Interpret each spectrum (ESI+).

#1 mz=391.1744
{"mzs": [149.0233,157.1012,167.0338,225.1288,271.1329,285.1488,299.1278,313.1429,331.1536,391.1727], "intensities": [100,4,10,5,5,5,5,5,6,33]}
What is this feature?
Ion C21H27O7+, likely [M+H]+ of C21H26O7; structure open. (p = 0.79). Observed at 8.6 min.
Assigned peaks: m/z 149.0233 C8H5O3+; m/z 157.1012 C12H13+; m/z 167.0338 C8H7O4+; m/z 271.1329 C17H19O3+; m/z 285.1488 C18H21O3+; m/z 299.1278 C18H19O4+ (loss of C3H8O3); m/z 313.1429 C19H21O4+ (loss of C2H6O3); m/z 331.1536 C19H23O5+ (loss of C2H4O2); m/z 391.1727 C21H27O7+ (precursor)

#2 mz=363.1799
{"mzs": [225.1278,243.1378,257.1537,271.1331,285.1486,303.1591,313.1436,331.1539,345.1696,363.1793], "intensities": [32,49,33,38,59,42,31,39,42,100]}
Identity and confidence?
Ion C20H27O6+, likely [M+H]+ of C20H26O6; structure open. (p = 0.91). Observed at 8.6 min.
Assigned peaks: m/z 225.1278 C16H17O+; m/z 243.1378 C16H19O2+; m/z 257.1537 C17H21O2+; m/z 271.1331 C17H19O3+ (loss of C3H8O3); m/z 285.1486 C18H21O3+ (loss of C2H6O3); m/z 303.1591 C18H23O4+ (loss of C2H4O2); m/z 313.1436 C19H21O4+ (loss of CH6O2); m/z 331.1539 C19H23O5+ (loss of CH4O); m/z 345.1696 C20H25O5+ (loss of H2O); m/z 363.1793 C20H27O6+ (precursor)

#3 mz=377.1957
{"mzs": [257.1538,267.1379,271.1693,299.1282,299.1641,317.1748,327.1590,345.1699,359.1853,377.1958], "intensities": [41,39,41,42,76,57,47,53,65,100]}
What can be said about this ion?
Ion C21H29O6+, likely [M+H]+ of C21H28O6; structure open. (p = 0.87). Observed at 8.6 min.
Assigned peaks: m/z 257.1538 C17H21O2+; m/z 267.1379 C18H19O2+; m/z 271.1693 C18H23O2+; m/z 299.1282 C18H19O4+ (loss of C3H10O2); m/z 299.1641 C19H23O3+ (loss of C2H6O3); m/z 317.1748 C19H25O4+ (loss of C2H4O2); m/z 327.1590 C20H23O4+ (loss of CH6O2); m/z 345.1699 C20H25O5+ (loss of CH4O); m/z 359.1853 C21H27O5+ (loss of H2O); m/z 377.1958 C21H29O6+ (precursor)

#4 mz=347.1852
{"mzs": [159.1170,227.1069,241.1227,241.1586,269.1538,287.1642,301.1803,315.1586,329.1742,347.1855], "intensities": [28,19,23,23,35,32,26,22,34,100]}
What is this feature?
The ion is C20H27O5+. (p = 1.00). Observed at 8.6 min.
Assigned peaks: m/z 159.1170 C12H15+; m/z 227.1069 C15H15O2+; m/z 241.1227 C16H17O2+; m/z 241.1586 C17H21O+; m/z 269.1538 C18H21O2+ (loss of C2H6O3); m/z 287.1642 C18H23O3+ (loss of C2H4O2); m/z 301.1803 C19H25O3+ (loss of CH2O2); m/z 315.1586 C19H23O4+ (loss of CH4O); m/z 329.1742 C20H25O4+ (loss of H2O); m/z 347.1855 C20H27O5+ (precursor)

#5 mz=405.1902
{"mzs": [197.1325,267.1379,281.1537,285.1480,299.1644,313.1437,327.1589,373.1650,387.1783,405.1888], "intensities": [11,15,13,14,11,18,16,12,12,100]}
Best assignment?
The ion is C22H29O7+. (p = 1.00). Observed at 8.7 min.
Assigned peaks: m/z 197.1325 C15H17+; m/z 267.1379 C18H19O2+; m/z 281.1537 C19H21O2+; m/z 285.1480 C18H21O3+; m/z 299.1644 C19H23O3+; m/z 313.1437 C19H21O4+ (loss of C3H8O3); m/z 327.1589 C20H23O4+ (loss of C2H6O3); m/z 373.1650 C21H25O6+ (loss of CH4O); m/z 405.1888 C22H29O7+ (precursor)

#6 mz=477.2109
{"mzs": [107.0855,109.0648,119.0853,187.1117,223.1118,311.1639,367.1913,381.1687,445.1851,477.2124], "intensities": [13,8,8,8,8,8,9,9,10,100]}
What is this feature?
Ion formula probably C25H33O9+. (p = 0.57). Observed at 8.7 min.
Assigned peaks: m/z 107.0855 C8H11+; m/z 109.0648 C7H9O+; m/z 119.0853 C9H11+; m/z 187.1117 C13H15O+; m/z 223.1118 C16H15O+; m/z 311.1639 C20H23O3+; m/z 367.1913 C23H27O4+; m/z 381.1687 C23H25O5+ (loss of C2H8O4); m/z 445.1851 C24H29O8+ (loss of CH4O); m/z 477.2124 C25H33O9+ (precursor)

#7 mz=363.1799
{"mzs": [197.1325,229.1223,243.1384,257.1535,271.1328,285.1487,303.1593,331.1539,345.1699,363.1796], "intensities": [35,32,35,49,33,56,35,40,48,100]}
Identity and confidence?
Ion C20H27O6+, likely [M+H]+ of C20H26O6; structure open. (p = 0.89). Observed at 8.7 min.
Assigned peaks: m/z 197.1325 C15H17+; m/z 229.1223 C15H17O2+; m/z 243.1384 C16H19O2+; m/z 257.1535 C17H21O2+; m/z 271.1328 C17H19O3+ (loss of C3H8O3); m/z 285.1487 C18H21O3+ (loss of C2H6O3); m/z 303.1593 C18H23O4+ (loss of C2H4O2); m/z 331.1539 C19H23O5+ (loss of CH4O); m/z 345.1699 C20H25O5+ (loss of H2O); m/z 363.1796 C20H27O6+ (precursor)

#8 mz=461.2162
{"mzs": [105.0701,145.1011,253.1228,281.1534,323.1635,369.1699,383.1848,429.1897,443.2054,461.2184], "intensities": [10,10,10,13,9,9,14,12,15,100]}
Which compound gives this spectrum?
Ion formula probably C25H33O8+. (p = 0.87). Observed at 8.7 min.
Assigned peaks: m/z 105.0701 C8H9+; m/z 145.1011 C11H13+; m/z 253.1228 C17H17O2+; m/z 281.1534 C19H21O2+; m/z 323.1635 C21H23O3+; m/z 369.1699 C22H25O5+ (loss of C3H8O3); m/z 383.1848 C23H27O5+ (loss of C2H6O3); m/z 429.1897 C24H29O7+ (loss of CH4O); m/z 443.2054 C25H31O7+ (loss of H2O); m/z 461.2184 C25H33O8+ (precursor)

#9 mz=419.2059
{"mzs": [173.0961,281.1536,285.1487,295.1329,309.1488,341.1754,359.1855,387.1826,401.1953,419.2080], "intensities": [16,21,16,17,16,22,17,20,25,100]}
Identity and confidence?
The ion is C23H31O7+. Likely class: Prenol lipids. (p = 1.00). Observed at 8.8 min.
Assigned peaks: m/z 173.0961 C12H13O+; m/z 281.1536 C19H21O2+; m/z 285.1487 C18H21O3+; m/z 309.1488 C20H21O3+; m/z 341.1754 C21H25O4+ (loss of C2H6O3); m/z 359.1855 C21H27O5+ (loss of C2H4O2); m/z 401.1953 C23H29O6+ (loss of H2O); m/z 419.2080 C23H31O7+ (precursor)

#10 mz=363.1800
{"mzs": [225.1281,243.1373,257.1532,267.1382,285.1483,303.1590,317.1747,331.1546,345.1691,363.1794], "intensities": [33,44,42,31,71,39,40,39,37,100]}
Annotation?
Ion C20H27O6+, likely [M+H]+ of C20H26O6; structure open. (p = 0.90). Observed at 8.8 min.
Assigned peaks: m/z 225.1281 C16H17O+; m/z 243.1373 C16H19O2+; m/z 257.1532 C17H21O2+; m/z 267.1382 C18H19O2+ (loss of C2H8O4); m/z 285.1483 C18H21O3+ (loss of C2H6O3); m/z 303.1590 C18H23O4+ (loss of C2H4O2); m/z 317.1747 C19H25O4+ (loss of CH2O2); m/z 331.1546 C19H23O5+ (loss of CH4O); m/z 345.1691 C20H25O5+ (loss of H2O); m/z 363.1794 C20H27O6+ (precursor)

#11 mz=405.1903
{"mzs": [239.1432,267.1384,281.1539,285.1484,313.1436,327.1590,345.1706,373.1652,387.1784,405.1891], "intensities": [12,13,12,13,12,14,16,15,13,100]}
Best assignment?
Ion C22H29O7+, likely [M+H]+ of C22H28O7; structure open. (p = 0.83). Observed at 8.8 min.
Assigned peaks: m/z 239.1432 C17H19O+; m/z 267.1384 C18H19O2+; m/z 281.1539 C19H21O2+; m/z 285.1484 C18H21O3+; m/z 313.1436 C19H21O4+ (loss of C3H8O3); m/z 327.1590 C20H23O4+ (loss of C2H6O3); m/z 345.1706 C20H25O5+ (loss of C2H4O2); m/z 373.1652 C21H25O6+ (loss of CH4O); m/z 405.1891 C22H29O7+ (precursor)

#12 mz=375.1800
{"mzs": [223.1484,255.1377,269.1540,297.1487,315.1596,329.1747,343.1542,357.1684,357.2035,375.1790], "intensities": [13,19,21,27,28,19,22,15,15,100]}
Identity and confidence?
The ion is C21H27O6+. (p = 1.00). Observed at 8.8 min.
Assigned peaks: m/z 223.1484 C17H19+; m/z 255.1377 C17H19O2+; m/z 269.1540 C18H21O2+; m/z 297.1487 C19H21O3+ (loss of C2H6O3); m/z 315.1596 C19H23O4+ (loss of C2H4O2); m/z 329.1747 C20H25O4+ (loss of CH2O2); m/z 343.1542 C20H23O5+ (loss of CH4O); m/z 375.1790 C21H27O6+ (precursor)

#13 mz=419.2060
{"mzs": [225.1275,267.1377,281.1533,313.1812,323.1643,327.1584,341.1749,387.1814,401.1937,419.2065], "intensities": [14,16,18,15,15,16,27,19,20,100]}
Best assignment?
The ion is C23H31O7+. (p = 0.99). Observed at 8.8 min.
Assigned peaks: m/z 225.1275 C16H17O+; m/z 267.1377 C18H19O2+; m/z 281.1533 C19H21O2+; m/z 323.1643 C21H23O3+ (loss of C2H8O4); m/z 327.1584 C20H23O4+ (loss of C3H8O3); m/z 341.1749 C21H25O4+ (loss of C2H6O3); m/z 419.2065 C23H31O7+ (precursor)

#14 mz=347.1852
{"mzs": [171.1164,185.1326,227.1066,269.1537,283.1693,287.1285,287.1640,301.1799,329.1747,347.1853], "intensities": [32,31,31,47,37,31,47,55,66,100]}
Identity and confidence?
The ion is C20H27O5+. (p = 1.00). Observed at 8.9 min.
Assigned peaks: m/z 171.1164 C13H15+; m/z 185.1326 C14H17+; m/z 227.1066 C15H15O2+; m/z 269.1537 C18H21O2+ (loss of C2H6O3); m/z 283.1693 C19H23O2+ (loss of CH2O2 + H2O); m/z 287.1285 C17H19O4+ (loss of C3H8O); m/z 287.1640 C18H23O3+ (loss of C2H4O2); m/z 301.1799 C19H25O3+ (loss of CH2O2); m/z 329.1747 C20H25O4+ (loss of H2O); m/z 347.1853 C20H27O5+ (precursor)

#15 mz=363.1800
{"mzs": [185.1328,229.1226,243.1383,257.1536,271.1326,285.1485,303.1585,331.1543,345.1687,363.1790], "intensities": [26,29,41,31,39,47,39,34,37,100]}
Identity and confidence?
Ion C20H27O6+, likely [M+H]+ of C20H26O6; structure open. (p = 0.90). Observed at 8.9 min.
Assigned peaks: m/z 185.1328 C14H17+; m/z 229.1226 C15H17O2+; m/z 243.1383 C16H19O2+; m/z 257.1536 C17H21O2+; m/z 271.1326 C17H19O3+ (loss of C3H8O3); m/z 285.1485 C18H21O3+ (loss of C2H6O3); m/z 303.1585 C18H23O4+ (loss of C2H4O2); m/z 331.1543 C19H23O5+ (loss of CH4O); m/z 345.1687 C20H25O5+ (loss of H2O); m/z 363.1790 C20H27O6+ (precursor)

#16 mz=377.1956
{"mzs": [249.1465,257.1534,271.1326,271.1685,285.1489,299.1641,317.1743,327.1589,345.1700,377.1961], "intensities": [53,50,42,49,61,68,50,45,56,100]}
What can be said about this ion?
Ion C21H29O6+, likely [M+H]+ of C21H28O6; structure open. (p = 0.88). Observed at 8.9 min.
Assigned peaks: m/z 257.1534 C17H21O2+; m/z 271.1326 C17H19O3+; m/z 271.1685 C18H23O2+; m/z 285.1489 C18H21O3+ (loss of C3H8O3); m/z 299.1641 C19H23O3+ (loss of C2H6O3); m/z 317.1743 C19H25O4+ (loss of C2H4O2); m/z 327.1589 C20H23O4+ (loss of CH6O2); m/z 345.1700 C20H25O5+ (loss of CH4O); m/z 377.1961 C21H29O6+ (precursor)

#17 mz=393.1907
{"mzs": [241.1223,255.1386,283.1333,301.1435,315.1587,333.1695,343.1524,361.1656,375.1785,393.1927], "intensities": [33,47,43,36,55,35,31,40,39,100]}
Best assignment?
Ion C21H29O7+, likely [M+H]+ of C21H28O7; structure open. (p = 0.86). Observed at 9.0 min.
Assigned peaks: m/z 241.1223 C16H17O2+; m/z 255.1386 C17H19O2+; m/z 283.1333 C18H19O3+; m/z 301.1435 C18H21O4+ (loss of C3H8O3); m/z 315.1587 C19H23O4+ (loss of C2H6O3); m/z 333.1695 C19H25O5+ (loss of C2H4O2); m/z 361.1656 C20H25O6+ (loss of CH4O); m/z 393.1927 C21H29O7+ (precursor)

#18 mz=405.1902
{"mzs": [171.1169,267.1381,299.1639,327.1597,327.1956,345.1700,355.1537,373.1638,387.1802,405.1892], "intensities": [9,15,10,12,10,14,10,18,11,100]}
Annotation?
The ion is C22H29O7+. (p = 1.00). Observed at 9.0 min.
Assigned peaks: m/z 171.1169 C13H15+; m/z 267.1381 C18H19O2+; m/z 299.1639 C19H23O3+; m/z 327.1597 C20H23O4+ (loss of C2H6O3); m/z 327.1956 C21H27O3+ (loss of CH2O4); m/z 345.1700 C20H25O5+ (loss of C2H4O2); m/z 355.1537 C21H23O5+ (loss of CH6O2); m/z 373.1638 C21H25O6+ (loss of CH4O); m/z 387.1802 C22H27O6+ (loss of H2O); m/z 405.1892 C22H29O7+ (precursor)

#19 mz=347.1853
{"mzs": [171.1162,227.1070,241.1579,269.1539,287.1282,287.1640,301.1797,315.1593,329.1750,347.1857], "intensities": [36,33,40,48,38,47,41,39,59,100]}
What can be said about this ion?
The ion is C20H27O5+. (p = 0.99). Observed at 9.0 min.
Assigned peaks: m/z 171.1162 C13H15+; m/z 227.1070 C15H15O2+; m/z 241.1579 C17H21O+; m/z 269.1539 C18H21O2+ (loss of C2H6O3); m/z 287.1282 C17H19O4+ (loss of C3H8O); m/z 287.1640 C18H23O3+ (loss of C2H4O2); m/z 301.1797 C19H25O3+ (loss of CH2O2); m/z 315.1593 C19H23O4+ (loss of CH4O); m/z 329.1750 C20H25O4+ (loss of H2O); m/z 347.1857 C20H27O5+ (precursor)

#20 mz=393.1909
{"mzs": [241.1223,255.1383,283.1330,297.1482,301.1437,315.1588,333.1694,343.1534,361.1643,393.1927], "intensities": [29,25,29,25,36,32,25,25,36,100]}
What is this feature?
Ion C21H29O7+, likely [M+H]+ of C21H28O7; structure open. (p = 0.87). Observed at 9.1 min.
Assigned peaks: m/z 241.1223 C16H17O2+; m/z 255.1383 C17H19O2+; m/z 283.1330 C18H19O3+; m/z 297.1482 C19H21O3+ (loss of C2H8O4); m/z 301.1437 C18H21O4+ (loss of C3H8O3); m/z 315.1588 C19H23O4+ (loss of C2H6O3); m/z 333.1694 C19H25O5+ (loss of C2H4O2); m/z 343.1534 C20H23O5+ (loss of CH6O2); m/z 361.1643 C20H25O6+ (loss of CH4O); m/z 393.1927 C21H29O7+ (precursor)

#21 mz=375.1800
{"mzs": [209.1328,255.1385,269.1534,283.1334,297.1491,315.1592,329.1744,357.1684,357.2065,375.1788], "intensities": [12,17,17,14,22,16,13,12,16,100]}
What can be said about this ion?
The ion is C21H27O6+. (p = 1.00). Observed at 9.1 min.
Assigned peaks: m/z 209.1328 C16H17+; m/z 255.1385 C17H19O2+; m/z 269.1534 C18H21O2+; m/z 283.1334 C18H19O3+ (loss of C3H8O3); m/z 297.1491 C19H21O3+ (loss of C2H6O3); m/z 315.1592 C19H23O4+ (loss of C2H4O2); m/z 329.1744 C20H25O4+ (loss of CH2O2); m/z 375.1788 C21H27O6+ (precursor)

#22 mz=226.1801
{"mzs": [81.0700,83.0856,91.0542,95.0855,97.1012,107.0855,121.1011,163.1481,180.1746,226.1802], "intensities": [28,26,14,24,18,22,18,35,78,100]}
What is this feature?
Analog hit: Brassylic acid | O=C(O)CCCCCCCCCCCC(=O)O | [M+H-H2O]+ | delta -0.9840 | +HN -O. That gives C13H24NO2+. Reads as O replaced by NH (such as acid to amide). Treat the relationship as a lead only. Observed at 9.1 min.
Assigned peaks: m/z 81.0700 C6H9+; m/z 83.0856 C6H11+; m/z 91.0542 C7H7+; m/z 95.0855 C7H11+; m/z 97.1012 C7H13+; m/z 107.0855 C8H11+; m/z 121.1011 C9H13+; m/z 163.1481 C12H19+ (loss of CH5NO2); m/z 180.1746 C12H22N+ (loss of CH2O2); m/z 226.1802 C13H24NO2+ (precursor)

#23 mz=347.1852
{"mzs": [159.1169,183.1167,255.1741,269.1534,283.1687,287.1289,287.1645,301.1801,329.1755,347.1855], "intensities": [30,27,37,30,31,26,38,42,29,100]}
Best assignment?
The ion is C20H27O5+. (p = 1.00). Observed at 9.1 min.
Assigned peaks: m/z 159.1169 C12H15+; m/z 183.1167 C14H15+; m/z 255.1741 C18H23O+ (loss of C2H4O4); m/z 269.1534 C18H21O2+ (loss of C2H6O3); m/z 283.1687 C19H23O2+ (loss of CH2O2 + H2O); m/z 287.1645 C18H23O3+ (loss of C2H4O2); m/z 301.1801 C19H25O3+ (loss of CH2O2); m/z 329.1755 C20H25O4+ (loss of H2O); m/z 347.1855 C20H27O5+ (precursor)

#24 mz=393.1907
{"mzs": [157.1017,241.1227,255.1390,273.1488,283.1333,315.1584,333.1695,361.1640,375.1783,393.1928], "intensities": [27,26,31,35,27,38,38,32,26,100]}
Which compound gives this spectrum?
The ion is C21H29O7+. (p = 0.95). Observed at 9.2 min.
Assigned peaks: m/z 157.1017 C12H13+; m/z 241.1227 C16H17O2+; m/z 273.1488 C17H21O3+; m/z 283.1333 C18H19O3+; m/z 315.1584 C19H23O4+ (loss of C2H6O3); m/z 333.1695 C19H25O5+ (loss of C2H4O2); m/z 361.1640 C20H25O6+ (loss of CH4O); m/z 393.1928 C21H29O7+ (precursor)

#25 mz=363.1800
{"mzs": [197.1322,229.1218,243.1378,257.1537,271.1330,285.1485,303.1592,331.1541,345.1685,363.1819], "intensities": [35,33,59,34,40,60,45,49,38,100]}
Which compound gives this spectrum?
Ion C20H27O6+, likely [M+H]+ of C20H26O6; structure open. (p = 0.88). Observed at 9.2 min.
Assigned peaks: m/z 197.1322 C15H17+; m/z 229.1218 C15H17O2+; m/z 243.1378 C16H19O2+; m/z 257.1537 C17H21O2+; m/z 271.1330 C17H19O3+ (loss of C3H8O3); m/z 285.1485 C18H21O3+ (loss of C2H6O3); m/z 303.1592 C18H23O4+ (loss of C2H4O2); m/z 331.1541 C19H23O5+ (loss of CH4O); m/z 363.1819 C20H27O6+ (precursor)

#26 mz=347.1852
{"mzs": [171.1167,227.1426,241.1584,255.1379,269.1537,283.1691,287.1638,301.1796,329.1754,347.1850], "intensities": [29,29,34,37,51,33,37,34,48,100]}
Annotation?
The ion is C20H27O5+. (p = 0.99). Observed at 9.2 min.
Assigned peaks: m/z 171.1167 C13H15+; m/z 227.1426 C16H19O+; m/z 241.1584 C17H21O+; m/z 255.1379 C17H19O2+ (loss of C3H8O3); m/z 269.1537 C18H21O2+ (loss of C2H6O3); m/z 283.1691 C19H23O2+ (loss of CH2O2 + H2O); m/z 287.1638 C18H23O3+ (loss of C2H4O2); m/z 301.1796 C19H25O3+ (loss of CH2O2); m/z 329.1754 C20H25O4+ (loss of H2O); m/z 347.1850 C20H27O5+ (precursor)

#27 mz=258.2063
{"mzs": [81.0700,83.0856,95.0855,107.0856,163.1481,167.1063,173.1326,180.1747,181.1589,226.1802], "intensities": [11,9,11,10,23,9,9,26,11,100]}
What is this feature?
Ion C14H28NO3+, likely [M+H]+ of C14H27NO3; structure open. Likely class: Fatty Acyls. (p = 0.99). Observed at 9.2 min.
Chance of each structure for C14H27NO3 [M+H]+: COC(=O)CCCCCCCCCCCC(N)=O (in silico): 9%; 14-amino-14-oxotetradecanoic acid, NC(=O)CCCCCCCCCCCCC(=O)O (in silico): 3%; other: 88%
Assigned peaks: m/z 81.0700 C6H9+; m/z 83.0856 C6H11+; m/z 95.0855 C7H11+; m/z 107.0856 C8H11+; m/z 163.1481 C12H19+ (loss of C2H9NO3); m/z 173.1326 C13H17+ (loss of CH11NO3); m/z 180.1747 C12H22N+ (loss of C2H6O3); m/z 181.1589 C12H21O+ (loss of C2H7NO2); m/z 226.1802 C13H24NO2+ (loss of CH4O)

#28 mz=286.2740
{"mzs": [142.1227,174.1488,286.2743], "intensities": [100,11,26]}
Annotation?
The ion is C17H36NO2+. (p = 0.99). Observed at 9.3 min.
Assigned peaks: m/z 142.1227 C8H16NO+; m/z 174.1488 C9H20NO2+; m/z 286.2743 C17H36NO2+ (precursor)

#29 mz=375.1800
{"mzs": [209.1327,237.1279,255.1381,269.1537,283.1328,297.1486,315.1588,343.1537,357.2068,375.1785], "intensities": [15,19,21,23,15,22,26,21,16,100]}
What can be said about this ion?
The ion is C21H27O6+. (p = 1.00). Observed at 9.3 min.
Assigned peaks: m/z 209.1327 C16H17+; m/z 237.1279 C17H17O+; m/z 255.1381 C17H19O2+; m/z 269.1537 C18H21O2+; m/z 283.1328 C18H19O3+ (loss of C3H8O3); m/z 297.1486 C19H21O3+ (loss of C2H6O3); m/z 315.1588 C19H23O4+ (loss of C2H4O2); m/z 343.1537 C20H23O5+ (loss of CH4O); m/z 375.1785 C21H27O6+ (precursor)

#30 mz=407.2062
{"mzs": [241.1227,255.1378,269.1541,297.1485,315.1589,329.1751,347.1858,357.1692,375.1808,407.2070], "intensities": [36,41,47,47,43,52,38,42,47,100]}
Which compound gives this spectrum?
Ion C22H31O7+, likely [M+H]+ of C22H30O7; structure open. (p = 0.82). Observed at 9.3 min.
Assigned peaks: m/z 241.1227 C16H17O2+; m/z 255.1378 C17H19O2+; m/z 269.1541 C18H21O2+; m/z 297.1485 C19H21O3+; m/z 315.1589 C19H23O4+ (loss of C3H8O3); m/z 329.1751 C20H25O4+ (loss of C2H6O3); m/z 347.1858 C20H27O5+ (loss of C2H4O2); m/z 357.1692 C21H25O5+ (loss of CH6O2); m/z 375.1808 C21H27O6+ (loss of CH4O); m/z 407.2070 C22H31O7+ (precursor)

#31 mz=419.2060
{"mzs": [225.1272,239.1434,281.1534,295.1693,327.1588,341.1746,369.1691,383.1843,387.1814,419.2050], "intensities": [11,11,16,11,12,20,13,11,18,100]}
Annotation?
The ion is C23H31O7+. Likely class: Prenol lipids. (p = 1.00). Observed at 9.3 min.
Assigned peaks: m/z 225.1272 C16H17O+; m/z 239.1434 C17H19O+; m/z 281.1534 C19H21O2+; m/z 295.1693 C20H23O2+; m/z 327.1588 C20H23O4+ (loss of C3H8O3); m/z 341.1746 C21H25O4+ (loss of C2H6O3); m/z 369.1691 C22H25O5+ (loss of CH6O2); m/z 383.1843 C23H27O5+ (loss of 2 H2O); m/z 419.2050 C23H31O7+ (precursor)

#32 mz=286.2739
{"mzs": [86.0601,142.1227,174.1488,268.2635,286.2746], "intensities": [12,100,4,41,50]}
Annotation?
The ion is C17H36NO2+. (p = 0.99). Observed at 9.4 min.
Assigned peaks: m/z 86.0601 C4H8NO+; m/z 142.1227 C8H16NO+; m/z 174.1488 C9H20NO2+; m/z 268.2635 C17H34NO+ (loss of H2O); m/z 286.2746 C17H36NO2+ (precursor)

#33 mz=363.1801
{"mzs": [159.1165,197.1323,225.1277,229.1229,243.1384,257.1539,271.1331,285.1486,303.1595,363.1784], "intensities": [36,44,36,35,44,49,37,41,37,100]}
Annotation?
Ion C20H27O6+, likely [M+H]+ of C20H26O6; structure open. (p = 0.87). Observed at 9.4 min.
Assigned peaks: m/z 159.1165 C12H15+; m/z 197.1323 C15H17+; m/z 225.1277 C16H17O+; m/z 229.1229 C15H17O2+; m/z 243.1384 C16H19O2+; m/z 257.1539 C17H21O2+; m/z 271.1331 C17H19O3+ (loss of C3H8O3); m/z 285.1486 C18H21O3+ (loss of C2H6O3); m/z 303.1595 C18H23O4+ (loss of C2H4O2); m/z 363.1784 C20H27O6+ (precursor)

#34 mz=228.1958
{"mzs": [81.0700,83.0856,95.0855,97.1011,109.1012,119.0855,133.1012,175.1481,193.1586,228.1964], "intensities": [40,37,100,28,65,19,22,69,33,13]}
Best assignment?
The ion is C13H26NO2+. Likely class: Fatty Acyls. (p = 1.00). Observed at 9.4 min.
Assigned peaks: m/z 81.0700 C6H9+; m/z 83.0856 C6H11+; m/z 95.0855 C7H11+; m/z 97.1011 C7H13+; m/z 109.1012 C8H13+; m/z 119.0855 C9H11+; m/z 133.1012 C10H13+ (loss of C3H13NO2); m/z 175.1481 C13H19+ (loss of 2 H2O + NH3); m/z 193.1586 C13H21O+ (loss of H2O + NH3); m/z 228.1964 C13H26NO2+ (precursor)

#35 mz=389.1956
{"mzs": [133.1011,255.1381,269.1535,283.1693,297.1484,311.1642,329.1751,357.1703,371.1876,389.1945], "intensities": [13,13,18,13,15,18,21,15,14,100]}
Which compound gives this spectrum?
The ion is C22H29O6+. (p = 1.00). Observed at 9.5 min.
Assigned peaks: m/z 133.1011 C10H13+; m/z 255.1381 C17H19O2+; m/z 269.1535 C18H21O2+; m/z 283.1693 C19H23O2+; m/z 297.1484 C19H21O3+ (loss of C3H8O3); m/z 311.1642 C20H23O3+ (loss of C2H6O3); m/z 329.1751 C20H25O4+ (loss of C2H4O2); m/z 357.1703 C21H25O5+ (loss of CH4O); m/z 389.1945 C22H29O6+ (precursor)

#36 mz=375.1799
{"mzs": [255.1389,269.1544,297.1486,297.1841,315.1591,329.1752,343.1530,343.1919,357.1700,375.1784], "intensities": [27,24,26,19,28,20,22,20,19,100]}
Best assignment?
The ion is C21H27O6+. (p = 1.00). Observed at 9.5 min.
Assigned peaks: m/z 255.1389 C17H19O2+; m/z 269.1544 C18H21O2+; m/z 297.1486 C19H21O3+ (loss of C2H6O3); m/z 297.1841 C20H25O2+ (loss of CH2O4); m/z 315.1591 C19H23O4+ (loss of C2H4O2); m/z 329.1752 C20H25O4+ (loss of CH2O2); m/z 357.1700 C21H25O5+ (loss of H2O); m/z 375.1784 C21H27O6+ (precursor)

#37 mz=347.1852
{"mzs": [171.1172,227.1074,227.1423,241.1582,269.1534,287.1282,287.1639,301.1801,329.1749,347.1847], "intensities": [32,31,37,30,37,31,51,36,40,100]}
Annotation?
The ion is C20H27O5+. (p = 0.99). Observed at 9.5 min.
Assigned peaks: m/z 171.1172 C13H15+; m/z 227.1074 C15H15O2+; m/z 227.1423 C16H19O+; m/z 241.1582 C17H21O+; m/z 269.1534 C18H21O2+ (loss of C2H6O3); m/z 287.1282 C17H19O4+ (loss of C3H8O); m/z 287.1639 C18H23O3+ (loss of C2H4O2); m/z 301.1801 C19H25O3+ (loss of CH2O2); m/z 329.1749 C20H25O4+ (loss of H2O); m/z 347.1847 C20H27O5+ (precursor)

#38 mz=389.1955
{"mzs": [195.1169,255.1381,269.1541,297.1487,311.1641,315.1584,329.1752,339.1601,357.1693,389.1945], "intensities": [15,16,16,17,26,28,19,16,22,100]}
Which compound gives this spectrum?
The ion is C22H29O6+. (p = 1.00). Observed at 9.6 min.
Assigned peaks: m/z 195.1169 C15H15+; m/z 255.1381 C17H19O2+; m/z 269.1541 C18H21O2+; m/z 297.1487 C19H21O3+ (loss of C3H8O3); m/z 311.1641 C20H23O3+ (loss of C2H6O3); m/z 315.1584 C19H23O4+ (loss of C3H6O2); m/z 329.1752 C20H25O4+ (loss of C2H4O2); m/z 357.1693 C21H25O5+ (loss of CH4O); m/z 389.1945 C22H29O6+ (precursor)

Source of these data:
Source given for the study: environmental samples
Instrument: Q Exactive
Preparation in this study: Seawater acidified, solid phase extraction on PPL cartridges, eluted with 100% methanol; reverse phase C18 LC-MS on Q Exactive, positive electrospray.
Extract: solid phase extraction (PPL), methanol
Material: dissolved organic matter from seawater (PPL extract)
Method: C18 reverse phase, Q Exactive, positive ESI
Title: Lab ETNP 2017 and 2018
Keywords: DOM, marine metabolomes
